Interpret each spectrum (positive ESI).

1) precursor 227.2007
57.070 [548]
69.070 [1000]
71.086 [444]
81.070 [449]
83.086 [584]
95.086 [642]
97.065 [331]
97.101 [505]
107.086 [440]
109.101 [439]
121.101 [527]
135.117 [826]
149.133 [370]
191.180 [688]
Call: The ion is C14H27O2+. Confidence 1.00. Retention time: 3.8 min.
Peak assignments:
  191.180 C14H23+ loss of 2 H2O
  149.133 C11H17+ loss of C3H10O2
  121.101 C9H13+ loss of C5H14O2
  109.101 C8H13+ loss of C6H14O2
  107.086 C8H11+ loss of C6H16O2
  97.101 C7H13+ loss of C7H14O2
  97.065 C6H9O+ loss of C8H18O
  95.086 C7H11+ loss of C7H16O2
  83.086 C6H11+ loss of C8H16O2
  81.070 C6H9+ loss of C8H18O2
  71.086 C5H11+ loss of C9H16O2
  69.070 C5H9+ loss of C9H18O2
  57.070 C4H9+ loss of C10H18O2

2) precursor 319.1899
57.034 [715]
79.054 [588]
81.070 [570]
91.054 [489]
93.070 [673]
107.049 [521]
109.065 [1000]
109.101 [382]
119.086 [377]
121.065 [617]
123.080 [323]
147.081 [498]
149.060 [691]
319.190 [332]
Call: The ion is C19H27O4+. Confidence 1.00. Retention time: 3.7 min.
Peak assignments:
  319.190 precursor
  149.060 C9H9O2+ loss of C10H18O2
  147.081 C10H11O+ loss of C9H16O3
  123.080 C8H11O+ loss of C11H16O3
  121.065 C8H9O+ loss of C11H18O3
  119.086 C9H11+
  109.101 C8H13+
  109.065 C7H9O+
  107.049 C7H7O+
  93.070 C7H9+
  91.054 C7H7+
  81.070 C6H9+
  79.054 C6H7+
  57.034 C3H5O+

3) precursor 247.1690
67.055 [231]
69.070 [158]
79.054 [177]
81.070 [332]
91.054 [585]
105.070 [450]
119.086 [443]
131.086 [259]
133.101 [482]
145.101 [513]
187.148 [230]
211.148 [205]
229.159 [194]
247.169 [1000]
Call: The ion is C16H23O2+. Confidence 1.00. Retention time: 3.6 min.
Peak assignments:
  247.169 precursor
  229.159 C16H21O+ loss of H2O
  211.148 C16H19+ loss of 2 H2O
  187.148 C14H19+ loss of C2H4O2
  145.101 C11H13+ loss of C5H10O2
  131.086 C10H11+ loss of C6H12O2
  119.086 C9H11+ loss of C7H12O2
  105.070 C8H9+ loss of C8H14O2
  91.054 C7H7+ loss of C9H16O2
  81.070 C6H9+ loss of C10H14O2
  79.054 C6H7+ loss of C10H16O2
  69.070 C5H9+ loss of C11H14O2
  67.055 C5H7+ loss of C11H16O2

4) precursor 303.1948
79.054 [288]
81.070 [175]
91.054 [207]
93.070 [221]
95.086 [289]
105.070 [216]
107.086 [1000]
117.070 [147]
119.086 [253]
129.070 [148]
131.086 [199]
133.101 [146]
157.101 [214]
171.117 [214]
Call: The ion is C19H27O3+. Confidence 1.00. Retention time: 3.6 min.
Peak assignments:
  171.117 C13H15+ loss of C6H12O3
  157.101 C12H13+ loss of C7H14O3
  131.086 C10H11+ loss of C9H16O3
  129.070 C10H9+ loss of C9H18O3
  119.086 C9H11+ loss of C10H16O3
  117.070 C9H9+ loss of C10H18O3
  107.086 C8H11+ loss of C11H16O3
  105.070 C8H9+ loss of C11H18O3
  95.086 C7H11+
  93.070 C7H9+
  91.054 C7H7+
  81.070 C6H9+
  79.054 C6H7+

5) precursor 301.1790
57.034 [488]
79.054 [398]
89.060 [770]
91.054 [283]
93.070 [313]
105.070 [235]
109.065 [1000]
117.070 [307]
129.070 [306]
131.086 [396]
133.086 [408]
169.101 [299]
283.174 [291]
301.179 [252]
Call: The ion is C19H25O3+. Confidence 1.00. Retention time: 3.7 min.
Peak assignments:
  301.179 precursor
  169.101 C13H13+ loss of C6H12O3
  131.086 C10H11+ loss of C9H14O3
  129.070 C10H9+ loss of C9H16O3
  117.070 C9H9+ loss of C10H16O3
  109.065 C7H9O+ loss of C12H16O2
  105.070 C8H9+ loss of C11H16O3
  93.070 C7H9+
  91.054 C7H7+
  79.054 C6H7+
  57.034 C3H5O+

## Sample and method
Source given for the study: environmental samples
MS platform: Q Exactive
Preparation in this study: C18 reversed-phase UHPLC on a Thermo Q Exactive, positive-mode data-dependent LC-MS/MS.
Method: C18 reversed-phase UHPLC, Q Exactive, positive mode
Data set: EMP 500 Metabolomics
